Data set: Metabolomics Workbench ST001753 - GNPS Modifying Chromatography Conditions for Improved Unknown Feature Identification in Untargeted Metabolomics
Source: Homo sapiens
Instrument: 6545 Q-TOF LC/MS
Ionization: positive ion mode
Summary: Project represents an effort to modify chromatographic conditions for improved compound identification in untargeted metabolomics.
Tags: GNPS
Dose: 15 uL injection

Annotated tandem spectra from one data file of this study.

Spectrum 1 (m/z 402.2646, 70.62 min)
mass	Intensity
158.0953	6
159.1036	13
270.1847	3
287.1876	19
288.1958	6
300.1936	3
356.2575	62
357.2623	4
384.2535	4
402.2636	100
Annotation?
C24H36NO4+; most likely C24H35NO4 as [M+H]+. No structure assigned.
Peaks: 159.1036: C11H13N+• | 270.1847: C18H24NO+ | 287.1876: C18H25NO2+• | 288.1958: C18H26NO2+ | 356.2575: C23H34NO2+ loss of CH2O2 | 384.2535: C24H34NO3+ loss of H2O | 402.2636: precursor

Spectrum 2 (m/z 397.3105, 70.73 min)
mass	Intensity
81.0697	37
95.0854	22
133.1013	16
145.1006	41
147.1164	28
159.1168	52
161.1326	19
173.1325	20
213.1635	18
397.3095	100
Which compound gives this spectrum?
The ion is C27H41O2+. Class: Steroids and steroid derivatives.
Chance of each structure: 3beta,7alpha-Dihydroxy-5-cholestenoate, CC(CCCC(C)C1CCC2C3C(O)C=C4CC(O)CCC4(C)C3CCC12C)C(=O)O as [M+H-2H2O]+ (0.22) | CC(CCCC(C)C1CCC2C3C=CC4=CC(O)CCC4(C)C3CCC12C)C(=O)O as [M+H-H2O]+ (0.04) | 3beta,4beta-dihydroxycholest-5-en-26-oate, CC(CCCC(C)C1CCC2C3CC=C4C(O)C(O)CCC4(C)C3CCC12C)C(=O)O as [M+H-2H2O]+ (0.04) | other (0.70)
Peaks: 81.0697: C6H9+ | 95.0854: C7H11+ | 133.1013: C10H13+ | 145.1006: C11H13+ | 147.1164: C11H15+ | 159.1168: C12H15+ | 161.1326: C12H17+ | 173.1325: C13H17+ | 213.1635: C16H21+ | 397.3095: precursor

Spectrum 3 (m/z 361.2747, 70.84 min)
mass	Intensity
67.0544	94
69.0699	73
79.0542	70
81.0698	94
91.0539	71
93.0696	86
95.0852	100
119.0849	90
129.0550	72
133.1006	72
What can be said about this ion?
The ion is C23H37O3+.
Peaks: 67.0544: C5H7+ | 69.0699: C5H9+ | 79.0542: C6H7+ | 81.0698: C6H9+ | 91.0539: C7H7+ | 93.0696: C7H9+ | 95.0852: C7H11+ | 119.0849: C9H11+ | 129.0550: C6H9O3+ | 133.1006: C10H13+

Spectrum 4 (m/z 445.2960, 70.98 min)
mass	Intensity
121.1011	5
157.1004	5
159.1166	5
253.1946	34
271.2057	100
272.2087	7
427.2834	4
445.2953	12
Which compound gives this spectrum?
The ion is C27H41O5+. Class: Steroids and steroid derivatives.
Peaks: 121.1011: C9H13+ | 157.1004: C12H13+ | 159.1166: C12H15+ | 253.1946: C19H25+ | 271.2057: C19H27O+ | 445.2953: precursor

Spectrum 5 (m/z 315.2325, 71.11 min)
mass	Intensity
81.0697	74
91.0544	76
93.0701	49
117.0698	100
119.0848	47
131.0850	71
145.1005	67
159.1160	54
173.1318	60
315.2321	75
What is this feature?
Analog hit: FA 20:5;O | [M+H-H2O]+ | delta +14.0157 | +CH2. That gives C21H31O2+. Reads as one more CH2 (methylated form or homolog). The formula is firmer than the structure.
Peaks: 81.0697: C6H9+ | 91.0544: C7H7+ | 93.0701: C7H9+ | 117.0698: C9H9+ | 119.0848: C9H11+ | 131.0850: C10H11+ | 145.1005: C11H13+ | 159.1160: C12H15+ | 173.1318: C13H17+ | 315.2321: precursor

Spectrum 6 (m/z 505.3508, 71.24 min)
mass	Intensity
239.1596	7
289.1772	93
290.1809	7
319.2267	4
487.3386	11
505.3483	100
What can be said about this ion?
C28H50NaO6+; most likely C28H50O6 as [M+Na]+. No structure assigned.
Peaks: 289.1772: C16H26NaO3+ | 319.2267: C20H31O3+ | 487.3386: C28H48NaO5+ loss of H2O | 505.3483: precursor

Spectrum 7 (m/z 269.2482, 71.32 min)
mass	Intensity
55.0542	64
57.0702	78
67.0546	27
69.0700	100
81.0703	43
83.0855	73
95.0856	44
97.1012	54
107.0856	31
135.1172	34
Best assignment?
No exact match. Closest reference: MG 16:1 ([M+H-H2O]+ 311.2581), shifted by -42.0106 (-C2H2O). Ion formula C17H33O2+.
Peaks: 55.0542: C4H7+ | 57.0702: C4H9+ | 67.0546: C5H7+ | 69.0700: C5H9+ | 81.0703: C6H9+ | 83.0855: C6H11+ | 95.0856: C7H11+ | 97.1012: C7H13+ | 107.0856: C8H11+ | 135.1172: C10H15+

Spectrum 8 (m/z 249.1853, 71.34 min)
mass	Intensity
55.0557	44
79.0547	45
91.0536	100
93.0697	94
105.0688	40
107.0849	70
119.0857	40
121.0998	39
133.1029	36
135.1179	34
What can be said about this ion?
The ion is C16H25O2+.
Peaks: 79.0547: C6H7+ | 91.0536: C7H7+ | 93.0697: C7H9+ | 105.0688: C8H9+ | 107.0849: C8H11+ | 119.0857: C9H11+

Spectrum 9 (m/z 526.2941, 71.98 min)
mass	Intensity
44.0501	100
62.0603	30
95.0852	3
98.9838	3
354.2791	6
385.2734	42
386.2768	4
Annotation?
LPE 22:6, C27H44NO7P, [M+H]+; lysophosphatidylethanolamine by its class-specific fragments.
Peaks: 44.0501: C2H6N+ | 62.0603: C2H8NO+ | 354.2791: C24H36NO+ | 385.2734: C25H37O3+

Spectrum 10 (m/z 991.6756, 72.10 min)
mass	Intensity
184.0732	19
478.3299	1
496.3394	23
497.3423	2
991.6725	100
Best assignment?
The ion is C48H101N2O14P2+. Class: Glycerophospholipids.
Peaks: 184.0732: C5H15NO4P+ | 496.3394: C24H51NO7P+ | 991.6725: precursor

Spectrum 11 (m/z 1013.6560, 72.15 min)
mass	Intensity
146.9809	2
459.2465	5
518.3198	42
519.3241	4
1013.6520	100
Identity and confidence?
The ion is C48H100N2NaO14P2+. Class: Glycerophospholipids.

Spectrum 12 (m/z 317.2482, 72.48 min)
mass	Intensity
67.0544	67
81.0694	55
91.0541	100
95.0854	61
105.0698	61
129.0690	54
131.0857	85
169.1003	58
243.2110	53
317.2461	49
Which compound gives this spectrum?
The ion is C21H33O2+.
Peaks: 67.0544: C5H7+ | 81.0694: C6H9+ | 91.0541: C7H7+ | 95.0854: C7H11+ | 105.0698: C8H9+ | 129.0690: C10H9+ | 131.0857: C10H11+ | 169.1003: C13H13+ | 243.2110: C18H27+ loss of C3H6O2 | 317.2461: precursor

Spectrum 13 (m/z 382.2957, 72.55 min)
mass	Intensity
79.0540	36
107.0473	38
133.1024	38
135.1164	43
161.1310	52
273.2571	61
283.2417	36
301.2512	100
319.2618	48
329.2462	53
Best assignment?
The ion is C22H40NO4+.
Chance of each structure for C22H36O4 [M+NH4]+: Ciprostene (calcium salt), CCCCCC(O)C=CC1C(O)CC2(C)CC(=CCCCC(=O)O)CC12 (0.28) | other (0.72)
Peaks: 79.0540: C6H7+ | 135.1164: C10H15+ | 273.2571: C20H33+ | 283.2417: C21H31+ loss of CH9NO4 | 301.2512: C21H33O+ loss of CH7NO3 | 319.2618: C21H35O2+ loss of CH5NO2 | 329.2462: C22H33O2+ loss of 2 H2O + NH3

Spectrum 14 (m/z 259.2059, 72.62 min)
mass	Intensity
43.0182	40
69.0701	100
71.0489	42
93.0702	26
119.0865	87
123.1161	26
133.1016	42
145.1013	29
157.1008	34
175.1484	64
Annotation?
The ion is C18H27O+. Class: Prenol lipids.
Peaks: 43.0182: C2H3O+ | 69.0701: C5H9+ | 71.0489: C4H7O+ | 93.0702: C7H9+ | 123.1161: C9H15+ | 133.1016: C10H13+ | 145.1013: C11H13+ | 157.1008: C12H13+ | 175.1484: C13H19+ loss of C5H8O

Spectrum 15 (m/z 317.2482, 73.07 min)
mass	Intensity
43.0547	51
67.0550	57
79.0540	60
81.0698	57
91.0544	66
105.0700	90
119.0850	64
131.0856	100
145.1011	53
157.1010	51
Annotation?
The ion is C21H33O2+.
Peaks: 43.0547: C3H7+ | 67.0550: C5H7+ | 79.0540: C6H7+ | 81.0698: C6H9+ | 91.0544: C7H7+ | 105.0700: C8H9+ | 119.0850: C9H11+ | 131.0856: C10H11+ | 145.1011: C11H13+ | 157.1010: C12H13+

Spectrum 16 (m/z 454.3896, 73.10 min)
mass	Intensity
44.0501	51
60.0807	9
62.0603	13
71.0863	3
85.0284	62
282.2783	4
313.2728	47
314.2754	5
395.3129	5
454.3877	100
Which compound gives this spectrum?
acylcarnitine; CAR 20:1; C27H51NO4; [M+H]+.
Peaks: 44.0501: C2H6N+ | 60.0807: C3H10N+ | 62.0603: C2H8NO+ | 71.0863: C5H11+ | 85.0284: C4H5O2+ | 282.2783: C18H36NO+ | 313.2728: C19H37O3+ | 454.3877: precursor

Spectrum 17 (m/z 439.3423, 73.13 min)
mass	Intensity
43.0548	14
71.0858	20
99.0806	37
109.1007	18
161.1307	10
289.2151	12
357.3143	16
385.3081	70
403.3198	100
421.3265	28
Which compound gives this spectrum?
The ion is C26H47O5+.
Peaks: 43.0548: C3H7+ | 71.0858: C5H11+ | 99.0806: C6H11O+ | 109.1007: C8H13+ | 357.3143: C25H41O+ loss of CH6O4 | 385.3081: C26H41O2+ loss of 3 H2O | 403.3198: C26H43O3+ loss of 2 H2O

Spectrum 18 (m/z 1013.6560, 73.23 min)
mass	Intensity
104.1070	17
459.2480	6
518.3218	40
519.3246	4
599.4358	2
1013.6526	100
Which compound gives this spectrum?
The ion is C48H100N2NaO14P2+.
Peaks: 104.1070: C5H14NO+ | 599.4358: C30H63O11+ | 1013.6526: precursor

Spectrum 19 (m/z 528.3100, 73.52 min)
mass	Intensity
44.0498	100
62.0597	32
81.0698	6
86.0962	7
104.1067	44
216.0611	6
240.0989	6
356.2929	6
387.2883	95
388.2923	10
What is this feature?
[M+H]+ of LPE 22:5, C27H46NO7P (rule-based lipid annotation).
Peaks: 44.0498: C2H6N+ | 62.0597: C2H8NO+ | 81.0698: C6H9+ | 240.0989: C8H19NO5P+ | 387.2883: C25H39O3+

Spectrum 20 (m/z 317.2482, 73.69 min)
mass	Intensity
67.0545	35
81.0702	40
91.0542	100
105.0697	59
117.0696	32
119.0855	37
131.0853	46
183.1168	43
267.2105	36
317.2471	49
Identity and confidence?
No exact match. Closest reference: FA 20:4;O ([M+H-H2O]+ 303.2319), shifted by +14.0157 (+CH2). That gives C21H33O2+. Probably one more CH2 (methylated form or homolog); the site is not known. The scaffold is a hypothesis.
Peaks: 67.0545: C5H7+ | 81.0702: C6H9+ | 91.0542: C7H7+ | 105.0697: C8H9+ | 117.0696: C9H9+ | 119.0855: C9H11+ | 131.0853: C10H11+ | 267.2105: C20H27+ loss of CH6O2 | 317.2471: precursor

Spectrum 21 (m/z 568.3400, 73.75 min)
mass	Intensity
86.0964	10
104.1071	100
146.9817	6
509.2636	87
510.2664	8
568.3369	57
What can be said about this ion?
C28H52NNaO7P+; most likely C28H52NO7P as [M+Na]+. No structure assigned.
Peaks: 86.0964: C5H12N+ | 104.1071: C5H14NO+ | 146.9817: C2H5NaO4P+ | 509.2636: C25H43NaO7P+ loss of C3H9N | 568.3369: precursor

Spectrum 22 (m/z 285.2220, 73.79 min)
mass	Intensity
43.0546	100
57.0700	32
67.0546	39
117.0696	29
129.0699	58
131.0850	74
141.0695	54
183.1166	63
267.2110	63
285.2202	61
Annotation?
The ion is C20H29O+.
Peaks: 43.0546: C3H7+ | 57.0700: C4H9+ | 67.0546: C5H7+ | 117.0696: C9H9+ | 129.0699: C10H9+ | 131.0850: C10H11+ | 141.0695: C11H9+ | 183.1166: C14H15+ | 267.2110: C20H27+ loss of H2O | 285.2202: precursor

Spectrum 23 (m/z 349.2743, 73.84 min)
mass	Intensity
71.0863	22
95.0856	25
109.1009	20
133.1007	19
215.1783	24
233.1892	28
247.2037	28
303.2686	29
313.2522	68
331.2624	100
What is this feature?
The ion is C22H37O3+.
Chance of each structure for C22H38O4 [M+H-H2O]+: 7-[2-(3-hydroxydec-1-enyl)-5-oxocyclopentyl]heptanoic acid, CCCCCCCC(O)C=CC1CCC(=O)C1CCCCCCC(=O)O (0.12) | CCCCCC(O)C=CC1CCC(=O)C1CCCCC(C)(C)CC(=O)O (0.08) | other (0.80)
Peaks: 71.0863: C5H11+ | 95.0856: C7H11+ | 109.1009: C8H13+ | 133.1007: C10H13+ | 215.1783: C16H23+ | 233.1892: C16H25O+ | 303.2686: C21H35O+ loss of CH2O2 | 313.2522: C22H33O+ loss of 2 H2O | 331.2624: C22H35O2+ loss of H2O

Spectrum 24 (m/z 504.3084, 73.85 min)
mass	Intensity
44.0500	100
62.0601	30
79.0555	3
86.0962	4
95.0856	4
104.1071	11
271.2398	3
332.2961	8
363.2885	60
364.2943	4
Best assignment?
[M+H]+ of LPE 20:3, C25H46NO7P (rule-based lipid annotation).
Peaks: 44.0500: C2H6N+ | 62.0601: C2H8NO+ | 95.0856: C7H11+ | 363.2885: C23H39O3+

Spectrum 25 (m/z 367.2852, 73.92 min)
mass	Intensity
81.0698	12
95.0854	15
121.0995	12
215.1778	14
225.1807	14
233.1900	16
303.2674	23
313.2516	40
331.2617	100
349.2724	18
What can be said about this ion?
The ion is C22H39O4+.
Peaks: 81.0698: C6H9+ | 95.0854: C7H11+ | 233.1900: C16H25O+ | 303.2674: C21H35O+ loss of CH2O2 + H2O | 313.2516: C22H33O+ loss of 3 H2O | 331.2617: C22H35O2+ loss of 2 H2O | 349.2724: C22H37O3+ loss of H2O

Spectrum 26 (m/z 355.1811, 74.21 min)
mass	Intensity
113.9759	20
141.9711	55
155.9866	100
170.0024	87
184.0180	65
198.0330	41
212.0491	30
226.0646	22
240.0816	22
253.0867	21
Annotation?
Unassigned.

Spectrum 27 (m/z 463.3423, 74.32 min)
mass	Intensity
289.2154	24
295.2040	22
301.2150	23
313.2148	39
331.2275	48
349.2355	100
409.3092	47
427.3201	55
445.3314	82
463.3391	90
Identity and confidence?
The ion is C28H47O5+.
Peaks: 289.2154: C19H29O2+ | 301.2150: C20H29O2+ | 331.2275: C21H31O3+ | 349.2355: C21H33O4+ | 409.3092: C28H41O2+ loss of 3 H2O | 427.3201: C28H43O3+ loss of 2 H2O | 445.3314: C28H45O4+ loss of H2O | 463.3391: precursor

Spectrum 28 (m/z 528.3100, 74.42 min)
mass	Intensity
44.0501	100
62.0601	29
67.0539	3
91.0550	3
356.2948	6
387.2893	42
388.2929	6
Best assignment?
Lipid: LPE 22:5 (C27H46NO7P, [M+H]+).
Peaks: 44.0501: C2H6N+ | 62.0601: C2H8NO+ | 356.2948: C24H38NO+ | 387.2893: C25H39O3+

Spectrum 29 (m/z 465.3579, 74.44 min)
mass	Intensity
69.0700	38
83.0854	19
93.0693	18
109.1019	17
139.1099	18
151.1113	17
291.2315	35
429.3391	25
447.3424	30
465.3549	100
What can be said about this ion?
The ion is C28H49O5+.
Chance of each structure for C28H48O5 [M+H]+: Castasterone, CC(C)C(C)C(O)C(O)C(C)C1CCC2C3CC(=O)C4CC(O)C(O)CC4(C)C3CCC12C (0.20) | 7-oxotyphasterol, CC(C)C(C)C(O)C(O)C(C)C1CCC2C3COC(=O)C4CC(O)CCC4(C)C3CCC12C (0.04) | CC(CCC(C)C(C)(C)O)C1CCC2C3CC(=O)C4(O)C(O)C(O)CCC4(C)C3CCC12C (0.03) | other (0.73)
Peaks: 69.0700: C5H9+ | 83.0854: C6H11+ | 93.0693: C7H9+ | 109.1019: C8H13+ | 151.1113: C10H15O+ | 291.2315: C19H31O2+ | 465.3549: precursor

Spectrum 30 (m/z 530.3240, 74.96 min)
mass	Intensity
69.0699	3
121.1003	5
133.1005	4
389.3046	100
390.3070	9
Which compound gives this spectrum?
LPE 22:4, C27H48NO7P, [M+H]+; lysophosphatidylethanolamine by its class-specific fragments. The chain is known only by its carbons and double bonds.
Peaks: 121.1003: C9H13+ | 389.3046: C25H41O3+

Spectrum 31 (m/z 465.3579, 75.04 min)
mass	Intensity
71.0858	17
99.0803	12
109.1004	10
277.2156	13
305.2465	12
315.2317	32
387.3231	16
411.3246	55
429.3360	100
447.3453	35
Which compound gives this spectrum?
The ion is C28H49O5+.
Peaks: 71.0858: C5H11+ | 99.0803: C6H11O+ | 109.1004: C8H13+ | 277.2156: C18H29O2+ | 305.2465: C20H33O2+ | 411.3246: C28H43O2+ loss of 3 H2O | 429.3360: C28H45O3+ loss of 2 H2O | 447.3453: C28H47O4+ loss of H2O

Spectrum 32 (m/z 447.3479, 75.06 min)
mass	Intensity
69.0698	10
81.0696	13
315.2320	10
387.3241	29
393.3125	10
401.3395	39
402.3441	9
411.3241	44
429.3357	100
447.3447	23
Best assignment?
The ion is C28H47O4+.
Peaks: 69.0698: C5H9+ | 81.0696: C6H9+ | 315.2320: C21H31O2+ | 387.3241: C26H43O2+ loss of C2H4O2 | 401.3395: C27H45O2+ loss of CH2O2 | 411.3241: C28H43O2+ loss of 2 H2O | 429.3357: C28H45O3+ loss of H2O | 447.3447: precursor

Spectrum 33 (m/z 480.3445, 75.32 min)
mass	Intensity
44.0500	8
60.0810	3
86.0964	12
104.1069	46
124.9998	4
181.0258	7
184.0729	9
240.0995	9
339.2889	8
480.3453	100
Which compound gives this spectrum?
C24H51NO6P+; most likely C24H50NO6P as [M+H]+. No structure assigned.
Peaks: 44.0500: C2H6N+ | 60.0810: C3H10N+ | 86.0964: C5H12N+ | 104.1069: C5H14NO+ | 124.9998: C2H6O4P+ | 181.0258: C5H10O5P+ | 184.0729: C5H15NO4P+ | 240.0995: C8H19NO5P+ | 339.2889: C21H39O3+ | 480.3453: precursor

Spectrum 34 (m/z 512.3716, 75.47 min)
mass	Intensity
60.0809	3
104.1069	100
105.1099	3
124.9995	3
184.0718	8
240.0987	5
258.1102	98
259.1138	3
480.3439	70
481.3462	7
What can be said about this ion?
C25H55NO7P+; most likely C25H54NO7P as [M+H]+. No structure assigned.
Chance of each structure for C25H54NO7P [M+H]+: 1-O-(2-methoxyhexadecyl)-glycerol-3-phosphocholine, CCCCCCCCCCCCCCC(COCC(O)COP(=O)([O-])OCC[N+](C)(C)C)OC (0.23) | CCCCCCCCCCCCCCCC(OC)OCC(O)COP(=O)([O-])OCC[N+](C)(C)C (in silico) (0.13) | other (0.64)
Peaks: 104.1069: C5H14NO+ | 240.0987: C8H19NO5P+ | 258.1102: C8H21NO6P+ | 480.3439: C24H51NO6P+ loss of CH4O

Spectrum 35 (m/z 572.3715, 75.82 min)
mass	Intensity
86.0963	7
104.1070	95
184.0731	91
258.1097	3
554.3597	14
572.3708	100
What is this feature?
LPC 22:4, C30H54NO7P, [M+H]+; lysophosphatidylcholine by its class-specific fragments.
Peaks: 86.0963: C5H12N+ | 104.1070: C5H14NO+ | 184.0731: C5H15NO4P+ | 554.3597: C30H53NO6P+ loss of H2O | 572.3708: precursor

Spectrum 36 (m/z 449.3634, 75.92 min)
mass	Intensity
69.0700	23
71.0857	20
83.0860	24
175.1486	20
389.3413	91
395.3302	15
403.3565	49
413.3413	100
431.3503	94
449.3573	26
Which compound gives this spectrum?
The ion is C28H49O4+.
Peaks: 69.0700: C5H9+ | 71.0857: C5H11+ | 83.0860: C6H11+ | 175.1486: C13H19+ | 389.3413: C26H45O2+ loss of C2H4O2 | 395.3302: C28H43O+ loss of 3 H2O | 403.3565: C27H47O2+ loss of CH2O2 | 413.3413: C28H45O2+ loss of 2 H2O | 431.3503: C28H47O3+ loss of H2O | 449.3573: precursor

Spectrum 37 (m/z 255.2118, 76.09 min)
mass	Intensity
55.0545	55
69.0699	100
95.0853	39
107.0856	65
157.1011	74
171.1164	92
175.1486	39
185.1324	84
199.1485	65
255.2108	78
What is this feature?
The ion is C19H27+.
Peaks: 55.0545: C4H7+ | 69.0699: C5H9+ | 95.0853: C7H11+ | 107.0856: C8H11+ | 157.1011: C12H13+ loss of C7H14 | 171.1164: C13H15+ loss of C6H12 | 175.1486: C13H19+ loss of C6H8 | 185.1324: C14H17+ loss of C5H10 | 199.1485: C15H19+ loss of C4H8 | 255.2108: precursor

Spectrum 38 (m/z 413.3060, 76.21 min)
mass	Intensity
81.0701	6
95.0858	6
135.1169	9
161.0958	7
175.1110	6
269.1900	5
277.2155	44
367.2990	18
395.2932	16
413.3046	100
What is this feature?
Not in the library, but it fragments like a known compound (CC(CCC(=O)O)C1CCC2C3=CC=C4CC(=O)CCC4(C)C3CCC21C) offset by +42.0470 = +C3H6. That gives C27H40O3 ([M+H]+). The formula is firmer than the structure.
Peaks: 95.0858: C7H11+ | 135.1169: C10H15+ | 161.0958: C11H13O+ | 175.1110: C12H15O+ | 277.2155: C18H29O2+ | 395.2932: C27H39O2+ loss of H2O | 413.3046: precursor
